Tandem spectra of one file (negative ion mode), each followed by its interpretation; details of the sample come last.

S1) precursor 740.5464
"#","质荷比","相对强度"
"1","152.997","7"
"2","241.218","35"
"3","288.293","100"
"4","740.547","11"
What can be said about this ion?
Unknown. RT 536 s. Collision energy 27.5.

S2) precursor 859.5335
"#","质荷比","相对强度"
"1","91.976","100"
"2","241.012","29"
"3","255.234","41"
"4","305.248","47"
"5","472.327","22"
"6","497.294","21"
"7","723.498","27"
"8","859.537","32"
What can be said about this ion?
Fragments are those of a phosphatidylinositol. Mass fits PI 16:0_20:3, C45H81O13P, as [M-H]-. Chain lengths come from the fragments; sn-positions and double-bond positions are open. RT 551 s. Collision energy 27.5.
Fragment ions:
  859.537: precursor
  497.294: C23H46O9P-
  305.248: C20H33O2-
  255.234: C16H31O2-
  241.012: C6H10O8P-

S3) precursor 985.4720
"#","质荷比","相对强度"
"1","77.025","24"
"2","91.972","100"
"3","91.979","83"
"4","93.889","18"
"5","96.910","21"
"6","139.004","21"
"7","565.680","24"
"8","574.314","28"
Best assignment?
Unknown. RT 582 s. Collision energy 27.5.

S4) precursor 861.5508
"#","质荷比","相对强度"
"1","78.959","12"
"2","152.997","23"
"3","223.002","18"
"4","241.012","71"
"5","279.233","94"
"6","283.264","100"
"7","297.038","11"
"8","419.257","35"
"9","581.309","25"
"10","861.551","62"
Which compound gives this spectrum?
Lipid: PI 18:0_18:2 (C45H83O13P, [M-H]-). RT 596 s. Collision energy 27.5.
Fragment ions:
  861.551: precursor
  581.309: C27H50O11P-
  297.038: C9H14O9P-
  283.264: C18H35O2-
  279.233: C18H31O2-
  241.012: C6H10O8P-
  223.002: C6H8O7P-
  152.997: C3H6O5P-
  78.959: O3P-

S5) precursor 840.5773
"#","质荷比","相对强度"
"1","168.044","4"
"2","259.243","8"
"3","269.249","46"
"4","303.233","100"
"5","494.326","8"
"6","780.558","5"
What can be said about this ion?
Level 3: PC 17:0_20:4 | C45H82NO8P | [M+HCOO]-. Double-bond positions are not determined. RT 596 s. Collision energy 27.5.
Fragment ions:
  780.558: C44H79NO8P- loss of C2H4O2
  494.326: C24H49NO7P-
  303.233: C20H31O2-
  269.249: C17H33O2-
  259.243: C19H31-
  168.044: C4H11NO4P-

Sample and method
Organism or sample type: Mus musculus
Instrument: Thermo Q Exactive Orbitrap
Study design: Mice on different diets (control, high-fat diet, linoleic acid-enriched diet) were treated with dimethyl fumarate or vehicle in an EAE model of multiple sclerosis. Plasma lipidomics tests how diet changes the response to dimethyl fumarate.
Sample metadata: treatment: vehicle; medium: control diet; material: blood plasma; chromatography: Reversed phase; Thermo Acclaim C30 (150 x 2.1mm,3um); sample source: Plasma
Data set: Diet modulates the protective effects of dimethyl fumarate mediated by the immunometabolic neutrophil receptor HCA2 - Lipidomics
